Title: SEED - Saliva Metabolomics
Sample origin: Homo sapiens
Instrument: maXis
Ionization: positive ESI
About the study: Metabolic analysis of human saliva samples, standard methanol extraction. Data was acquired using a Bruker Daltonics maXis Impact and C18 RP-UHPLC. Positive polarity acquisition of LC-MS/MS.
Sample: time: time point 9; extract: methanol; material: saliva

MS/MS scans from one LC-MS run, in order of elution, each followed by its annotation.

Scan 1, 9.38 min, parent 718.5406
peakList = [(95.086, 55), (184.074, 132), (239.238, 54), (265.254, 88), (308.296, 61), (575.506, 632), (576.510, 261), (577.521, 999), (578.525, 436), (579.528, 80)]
Ion formula C39H77NO8P+; adduct and structure open.
Peak assignments: 577.521 C37H69O4+; 575.506 C37H67O4+; 308.296 C20H38NO+; 265.254 C18H33O+; 239.238 C16H31O+; 184.074 C5H15NO4P+; 95.086 C7H11+

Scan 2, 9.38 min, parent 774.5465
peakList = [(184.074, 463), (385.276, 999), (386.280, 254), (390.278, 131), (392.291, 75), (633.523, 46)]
Ion formula C45H77NO7P+; adduct and structure open. Class: Glycerophospholipids.
Peak assignments: 392.291 C20H43NO4P+; 184.074 C5H15NO4P+

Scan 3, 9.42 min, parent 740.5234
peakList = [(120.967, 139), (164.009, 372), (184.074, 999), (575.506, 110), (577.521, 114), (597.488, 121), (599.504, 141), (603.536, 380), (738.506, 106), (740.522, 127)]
Ion formula C39H76NNaO8P+; adduct and structure open. Class: Glycerophospholipids. Another ion of the same compound would help confirm this.
Peak assignments: 740.522 C39H76NNaO8P+ (precursor); 603.536 C37H72NaO4+; 599.504 C37H68NaO4+; 164.009 C2H8NNaO4P+

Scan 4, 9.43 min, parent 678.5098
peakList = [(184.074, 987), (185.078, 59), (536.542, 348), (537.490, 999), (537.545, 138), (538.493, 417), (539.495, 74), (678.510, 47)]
Ion formula C36H73NO8P+; adduct and structure open. Class: Glycerophospholipids.
Peak assignments: 678.510 C36H73NO8P+ (precursor); 537.490 C34H65O4+; 536.542 C35H70NO2+; 184.074 C5H15NO4P+

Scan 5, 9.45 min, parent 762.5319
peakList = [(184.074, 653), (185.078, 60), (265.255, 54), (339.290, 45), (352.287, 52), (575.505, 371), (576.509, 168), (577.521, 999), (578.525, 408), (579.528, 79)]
C40H77NO10P+; most likely C40H76NO10P as [M+H]+. No structure assigned.
Peak assignments: 577.521 C37H69O4+; 575.505 C37H67O4+; 352.287 C21H38NO3+; 339.290 C21H39O3+; 265.255 C18H33O+; 184.074 C5H15NO4P+

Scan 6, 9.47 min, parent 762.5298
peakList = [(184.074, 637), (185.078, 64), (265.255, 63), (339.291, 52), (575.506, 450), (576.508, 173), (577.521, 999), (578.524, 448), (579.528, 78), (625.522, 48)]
C40H77NO10P+; most likely C40H76NO10P as [M+H]+. No structure assigned. Class: Glycerophospholipids.
Peak assignments: 577.521 C37H69O4+; 575.506 C37H67O4+; 339.291 C21H39O3+; 265.255 C18H33O+; 184.074 C5H15NO4P+

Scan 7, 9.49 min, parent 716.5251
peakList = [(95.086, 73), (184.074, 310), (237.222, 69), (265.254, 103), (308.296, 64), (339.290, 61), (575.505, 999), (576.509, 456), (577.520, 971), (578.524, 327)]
Ion formula C39H75NO8P+; adduct and structure open.
Peak assignments: 577.520 C37H69O4+; 575.505 C37H67O4+; 339.290 C21H39O3+; 308.296 C20H38NO+; 265.254 C18H33O+; 237.222 C16H29O+; 184.074 C5H15NO4P+; 95.086 C7H11+

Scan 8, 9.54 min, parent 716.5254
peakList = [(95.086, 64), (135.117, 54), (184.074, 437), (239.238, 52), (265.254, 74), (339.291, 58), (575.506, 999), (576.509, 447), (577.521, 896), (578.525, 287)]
Ion formula C39H75NO8P+; adduct and structure open.
Peak assignments: 577.521 C37H69O4+; 575.506 C37H67O4+; 339.291 C21H39O3+; 265.254 C18H33O+; 239.238 C16H31O+; 184.074 C5H15NO4P+; 135.117 C10H15+; 95.086 C7H11+

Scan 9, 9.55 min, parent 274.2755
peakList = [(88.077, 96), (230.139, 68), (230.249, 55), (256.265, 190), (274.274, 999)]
C16H36NO2+; most likely C16H35NO2 as [M+H]+. No structure assigned.
Peak assignments: 274.274 C16H36NO2+ (precursor); 256.265 C16H34NO+ (H2O lost); 230.249 C14H32NO+ (C2H4O lost)
Possible structures for C16H35NO2 [M+H]+ (probability): Lauryldiethanolamine, CCCCCCCCCCCCN(CCO)CCO: 0.38; none of these: 0.62

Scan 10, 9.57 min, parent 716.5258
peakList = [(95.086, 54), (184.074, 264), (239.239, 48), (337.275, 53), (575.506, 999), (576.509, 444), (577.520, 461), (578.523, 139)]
Ion formula C39H75NO8P+; adduct and structure open.
Peak assignments: 577.520 C37H69O4+; 575.506 C37H67O4+; 337.275 C21H37O3+; 239.239 C16H31O+; 184.074 C5H15NO4P+; 95.086 C7H11+

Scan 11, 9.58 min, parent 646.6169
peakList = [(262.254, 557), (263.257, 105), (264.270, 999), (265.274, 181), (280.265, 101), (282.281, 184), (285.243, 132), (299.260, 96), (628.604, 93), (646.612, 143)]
Fragments are those of a ceramide. Mass fits Cer 42:3;O2, C42H79NO3, as [M+H]+.
Peak assignments: 646.612 C42H80NO3+ (precursor); 628.604 C42H78NO2+ (H2O lost); 299.260 C18H35O3+; 285.243 C17H33O3+; 282.281 C18H36NO+; 280.265 C18H34NO+; 264.270 C18H34N+; 262.254 C18H32N+

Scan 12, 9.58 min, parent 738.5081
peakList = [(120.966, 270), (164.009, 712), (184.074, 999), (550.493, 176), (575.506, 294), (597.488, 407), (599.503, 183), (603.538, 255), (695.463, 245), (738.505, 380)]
Ion formula C39H74NNaO8P+; adduct and structure open.
Peak assignments: 738.505 C39H74NNaO8P+ (precursor); 695.463 C37H69NaO8P+ (C2H5N lost); 599.503 C37H68NaO4+; 164.009 C2H8NNaO4P+

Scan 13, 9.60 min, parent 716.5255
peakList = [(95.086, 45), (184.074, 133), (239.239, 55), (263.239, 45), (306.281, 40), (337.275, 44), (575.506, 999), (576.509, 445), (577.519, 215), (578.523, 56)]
Ion formula C39H75NO8P+; adduct and structure open. Class: Glycerophospholipids.
Peak assignments: 577.519 C37H69O4+; 575.506 C37H67O4+; 337.275 C21H37O3+; 306.281 C20H36NO+; 263.239 C18H31O+; 239.239 C16H31O+; 184.074 C5H15NO4P+; 95.086 C7H11+

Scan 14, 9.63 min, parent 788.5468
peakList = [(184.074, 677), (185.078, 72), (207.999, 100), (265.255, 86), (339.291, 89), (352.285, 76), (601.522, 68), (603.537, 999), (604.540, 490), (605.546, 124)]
phosphatidylserine; PS 36:2; C42H78NO10P; [M+H]+.
Peak assignments: 603.537 C39H71O4+; 601.522 C39H69O4+; 352.285 C21H38NO3+; 339.291 C21H39O3+; 265.255 C18H33O+

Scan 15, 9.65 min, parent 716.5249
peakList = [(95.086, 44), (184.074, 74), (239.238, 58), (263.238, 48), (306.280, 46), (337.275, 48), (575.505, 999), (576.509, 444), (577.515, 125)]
Ion formula C39H75NO8P+; adduct and structure open. Class: Glycerophospholipids.
Peak assignments: 575.505 C37H67O4+; 337.275 C21H37O3+; 306.280 C20H36NO+; 263.238 C18H31O+; 239.238 C16H31O+; 184.074 C5H15NO4P+; 95.086 C7H11+

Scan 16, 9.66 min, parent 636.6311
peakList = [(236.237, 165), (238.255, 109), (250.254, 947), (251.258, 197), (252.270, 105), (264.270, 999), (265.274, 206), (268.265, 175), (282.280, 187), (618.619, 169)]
Cer 41:1;O2, C41H81NO3, [M+H]+; ceramide by its class-specific fragments.
Peak assignments: 618.619 C41H80NO2+ (H2O lost); 282.280 C18H36NO+; 268.265 C17H34NO+; 264.270 C18H34N+; 252.270 C17H34N+; 250.254 C17H32N+; 238.255 C16H32N+; 236.237 C16H30N+

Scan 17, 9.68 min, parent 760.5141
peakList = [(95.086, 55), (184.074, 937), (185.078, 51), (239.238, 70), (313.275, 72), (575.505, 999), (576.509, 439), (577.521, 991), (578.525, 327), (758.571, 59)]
Lipid: PS 34:2 (C40H74NO10P, [M+H]+).
Peak assignments: 577.521 C37H69O4+; 575.505 C37H67O4+; 313.275 C19H37O3+; 239.238 C16H31O+; 95.086 C7H11+

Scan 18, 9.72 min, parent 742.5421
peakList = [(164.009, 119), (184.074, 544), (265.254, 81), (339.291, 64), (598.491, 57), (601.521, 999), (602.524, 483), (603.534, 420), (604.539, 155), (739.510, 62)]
Ion formula C41H77NO8P+; adduct and structure open. Class: Glycerophospholipids.
Peak assignments: 603.534 C39H71O4+; 601.521 C39H69O4+; 339.291 C21H39O3+; 265.254 C18H33O+; 184.074 C5H15NO4P+

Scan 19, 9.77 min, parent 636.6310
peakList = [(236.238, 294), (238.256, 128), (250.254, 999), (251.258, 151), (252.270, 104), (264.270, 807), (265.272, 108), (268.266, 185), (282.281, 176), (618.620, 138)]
ceramide; Cer 41:1;O2; C41H81NO3; [M+H]+.
Peak assignments: 618.620 C41H80NO2+ (H2O lost); 282.281 C18H36NO+; 268.266 C17H34NO+; 264.270 C18H34N+; 252.270 C17H34N+; 250.254 C17H32N+; 236.238 C16H30N+

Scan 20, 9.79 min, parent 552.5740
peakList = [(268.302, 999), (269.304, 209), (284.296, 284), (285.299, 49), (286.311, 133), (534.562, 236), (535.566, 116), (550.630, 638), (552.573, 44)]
C36H74NO2+; most likely C36H73NO2 as [M+H]+. No structure assigned.
Peak assignments: 552.573 C36H74NO2+ (precursor); 534.562 C36H72NO+ (H2O lost); 286.311 C18H40NO+; 284.296 C18H38NO+; 268.302 C18H38N+
Possible structures for C36H73NO2 [M+H]+ (probability): N-[(2S,3R)-3-hydroxyoctadecan-2-yl]octadecanamide, CCCCCCCCCCCCCCCCCC(=O)NC(C)C(O)CCCCCCCCCCCCCCC: 0.25; N-(12-hydroxyoctadecyl)octadecanamide, CCCCCCCCCCCCCCCCCC(=O)NCCCCCCCCCCCC(O)CCCCCC: 0.06; none of these: 0.69

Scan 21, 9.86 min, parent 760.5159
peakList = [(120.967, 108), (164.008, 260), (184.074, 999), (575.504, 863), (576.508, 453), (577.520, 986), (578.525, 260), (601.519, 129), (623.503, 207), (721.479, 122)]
Fragments are those of a phosphatidylserine. Mass fits PS 34:2, C40H74NO10P, as [M+H]+. Sum composition; the individual chains are not resolved.
Peak assignments: 623.503 C34H72O7P+; 601.519 C39H69O4+; 577.520 C37H69O4+; 575.504 C37H67O4+

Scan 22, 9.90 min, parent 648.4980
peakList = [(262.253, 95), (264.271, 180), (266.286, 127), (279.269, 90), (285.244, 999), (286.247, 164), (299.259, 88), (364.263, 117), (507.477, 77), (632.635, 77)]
Ion formula C35H71NO7P+; adduct and structure open. Class: Glycerophospholipids.
Peak assignments: 507.477 C33H63O3+; 364.263 C18H39NO4P+; 299.259 C18H35O3+; 285.244 C17H33O3+; 279.269 C19H35O+; 266.286 C18H36N+; 264.271 C18H34N+; 262.253 C18H32N+

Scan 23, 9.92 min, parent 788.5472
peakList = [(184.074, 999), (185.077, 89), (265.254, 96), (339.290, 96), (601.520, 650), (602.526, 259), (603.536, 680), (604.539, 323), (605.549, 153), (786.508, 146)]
PS 36:2, C42H78NO10P, [M+H]+; phosphatidylserine by its class-specific fragments.
Peak assignments: 605.549 C39H73O4+; 603.536 C39H71O4+; 601.520 C39H69O4+; 339.290 C21H39O3+; 265.254 C18H33O+

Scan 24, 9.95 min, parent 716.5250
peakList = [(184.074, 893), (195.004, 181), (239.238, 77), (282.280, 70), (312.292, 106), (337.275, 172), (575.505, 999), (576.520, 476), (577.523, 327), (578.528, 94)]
Ion formula C39H75NO8P+; adduct and structure open. Class: Glycerophospholipids.
Peak assignments: 577.523 C37H69O4+; 575.505 C37H67O4+; 337.275 C21H37O3+; 312.292 C19H38NO2+; 282.280 C18H36NO+; 239.238 C16H31O+; 184.074 C5H15NO4P+

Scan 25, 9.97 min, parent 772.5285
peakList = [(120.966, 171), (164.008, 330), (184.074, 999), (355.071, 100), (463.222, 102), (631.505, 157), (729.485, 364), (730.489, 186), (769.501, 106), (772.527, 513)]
Ion formula C43H76NNaO7P+; adduct and structure open. Class: Glycerophospholipids. Another ion of the same compound would help confirm this.
Peak assignments: 772.527 C43H76NNaO7P+ (precursor); 730.489 C41H72NaO7P+•; 729.485 C41H71NaO7P+ (C2H5N lost); 463.222 C23H37NaO6P+; 164.008 C2H8NNaO4P+

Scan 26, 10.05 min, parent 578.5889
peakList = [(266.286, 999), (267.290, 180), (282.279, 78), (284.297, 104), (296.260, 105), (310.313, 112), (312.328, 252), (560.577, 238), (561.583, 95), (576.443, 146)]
Ion formula C38H76NO2+; adduct and structure open.
Peak assignments: 560.577 C38H74NO+ (H2O lost); 312.328 C20H42NO+; 310.313 C20H40NO+; 296.260 C18H34NO2+; 284.297 C18H38NO+; 282.279 C18H36NO+; 266.286 C18H36N+
Possible structures for C38H75NO2 [M+H]+ (probability): N-[(E,2S,3R)-3-hydroxyoctadec-4-en-2-yl]icosanamide, CCCCCCCCCCCCCC=CC(O)C(C)NC(=O)CCCCCCCCCCCCCCCCCCC: 0.22; none of these: 0.78

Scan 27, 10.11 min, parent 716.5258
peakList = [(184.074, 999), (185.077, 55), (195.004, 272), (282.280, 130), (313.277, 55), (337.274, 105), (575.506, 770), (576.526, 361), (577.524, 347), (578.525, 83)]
Ion formula C39H75NO8P+; adduct and structure open. Class: Glycerophospholipids.
Peak assignments: 577.524 C37H69O4+; 575.506 C37H67O4+; 337.274 C21H37O3+; 282.280 C18H36NO+; 184.074 C5H15NO4P+

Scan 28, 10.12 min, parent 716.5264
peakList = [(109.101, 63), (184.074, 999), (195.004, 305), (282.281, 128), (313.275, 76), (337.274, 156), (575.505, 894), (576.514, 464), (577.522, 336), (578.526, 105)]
Ion formula C39H75NO8P+; adduct and structure open. Class: Glycerophospholipids.
Peak assignments: 577.522 C37H69O4+; 576.514 C33H71NO4P+; 575.505 C37H67O4+; 337.274 C21H37O3+; 313.275 C19H37O3+; 282.281 C18H36NO+; 184.074 C5H15NO4P+; 109.101 C8H13+

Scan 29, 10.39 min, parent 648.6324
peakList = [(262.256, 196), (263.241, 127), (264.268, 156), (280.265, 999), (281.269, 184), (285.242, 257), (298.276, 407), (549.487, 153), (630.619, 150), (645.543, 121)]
Ion formula C42H82NO3+; adduct and structure open.
Peak assignments: 630.619 C42H80NO2+ (H2O lost); 298.276 C18H36NO2+; 285.242 C17H33O3+; 280.265 C18H34NO+; 264.268 C18H34N+

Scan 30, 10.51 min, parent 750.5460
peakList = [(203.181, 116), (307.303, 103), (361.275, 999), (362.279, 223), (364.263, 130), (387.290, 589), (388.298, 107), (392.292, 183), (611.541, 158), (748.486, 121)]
Ion formula C43H77NO7P+; adduct and structure open. Class: Glycerophospholipids.
Peak assignments: 611.541 C41H71O3+; 392.292 C20H43NO4P+; 388.298 C21H43NO3P+; 387.290 C25H39O3+; 361.275 C23H37O3+; 203.181 C15H23+

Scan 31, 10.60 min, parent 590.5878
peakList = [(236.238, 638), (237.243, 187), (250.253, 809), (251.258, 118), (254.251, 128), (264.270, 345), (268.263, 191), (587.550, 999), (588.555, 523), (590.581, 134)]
Cer 39:1;O2, C39H77NO3, [M+H-H2O]+; ceramide by its class-specific fragments.
Peak assignments: 268.263 C17H34NO+; 264.270 C18H34N+; 250.253 C17H32N+; 236.238 C16H30N+

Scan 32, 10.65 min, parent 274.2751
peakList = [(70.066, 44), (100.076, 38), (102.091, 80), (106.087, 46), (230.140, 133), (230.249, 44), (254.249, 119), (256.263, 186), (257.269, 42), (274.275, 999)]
Ion formula C16H36NO2+; adduct and structure open.
Peak assignments: 274.275 C16H36NO2+ (precursor); 256.263 C16H34NO+ (H2O lost); 230.249 C14H32NO+ (C2H4O lost)

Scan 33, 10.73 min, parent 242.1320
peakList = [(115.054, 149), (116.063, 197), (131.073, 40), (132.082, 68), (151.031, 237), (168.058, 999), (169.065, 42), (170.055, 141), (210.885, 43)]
[M+H]+ of C13H20ClNO: threo-Dihydrobupropion, CC(NC(C)(C)C)C(O)c1cccc(Cl)c1, or an isomer much like it. Class: Benzene and substituted derivatives.
Peak assignments: 168.058 C9H11ClN+ (C4H10O lost); 132.082 C9H10N+; 116.063 C9H8+•; 115.054 C9H7+
Possible structures for C13H20ClNO [M+H]+ (probability): threo-Dihydrobupropion, CC(NC(C)(C)C)C(O)c1cccc(Cl)c1: 0.48; none of these: 0.52

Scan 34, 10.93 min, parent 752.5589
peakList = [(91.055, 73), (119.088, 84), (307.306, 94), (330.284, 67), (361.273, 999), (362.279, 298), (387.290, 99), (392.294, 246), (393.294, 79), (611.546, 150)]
Ion formula C43H79NO7P+; adduct and structure open. Class: Glycerophospholipids.
Peak assignments: 611.546 C41H71O3+; 387.290 C25H39O3+; 361.273 C23H37O3+; 91.055 C7H7+

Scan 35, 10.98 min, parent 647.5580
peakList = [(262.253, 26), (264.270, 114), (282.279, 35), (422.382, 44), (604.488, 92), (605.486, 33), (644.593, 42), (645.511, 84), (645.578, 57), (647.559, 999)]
No confident match or formula.

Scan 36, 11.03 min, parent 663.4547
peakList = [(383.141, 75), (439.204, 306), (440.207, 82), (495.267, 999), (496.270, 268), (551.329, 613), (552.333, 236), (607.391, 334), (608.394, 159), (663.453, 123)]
C42H63O4P, seen as [M+H]+. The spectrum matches Tris(2,4-di-tert-butylphenyl)phosphate, CC(C)(C)c1ccc(OP(=O)(Oc2ccc(C(C)(C)C)cc2C(C)(C)C)Oc2ccc(C(C)(C)C)cc2C(C)(C)C)c(C(C)(C)C)c1 (MSI level 2). (Organic acids and derivatives / Organic phosphoric acids and derivatives).
Peak assignments: 663.453 C42H64O4P+ (precursor); 607.391 C38H56O4P+ (C4H8 lost); 551.329 C34H48O4P+; 495.267 C30H40O4P+; 439.204 C26H32O4P+; 383.141 C22H24O4P+

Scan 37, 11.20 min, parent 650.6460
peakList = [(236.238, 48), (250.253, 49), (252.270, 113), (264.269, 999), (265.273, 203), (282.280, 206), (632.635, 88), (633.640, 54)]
ceramide; Cer 18:1;O2/24:0; C42H83NO3; [M+H]+.
Peak assignments: 632.635 C42H82NO2+ (H2O lost); 282.280 C18H36NO+; 264.269 C18H34N+; 252.270 C17H34N+; 250.253 C17H32N+; 236.238 C16H30N+

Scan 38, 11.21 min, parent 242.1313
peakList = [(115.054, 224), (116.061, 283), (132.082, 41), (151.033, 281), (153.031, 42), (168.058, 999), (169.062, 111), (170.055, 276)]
[M+H]+ of C13H20ClNO: threo-Dihydrobupropion, CC(NC(C)(C)C)C(O)c1cccc(Cl)c1, or an isomer much like it. Class: Benzene and substituted derivatives.
Peak assignments: 168.058 C9H11ClN+ (C4H10O lost); 132.082 C9H10N+; 115.054 C9H7+
Possible structures for C13H20ClNO [M+H]+ (probability): threo-Dihydrobupropion, CC(NC(C)(C)C)C(O)c1cccc(Cl)c1: 0.48; none of these: 0.52
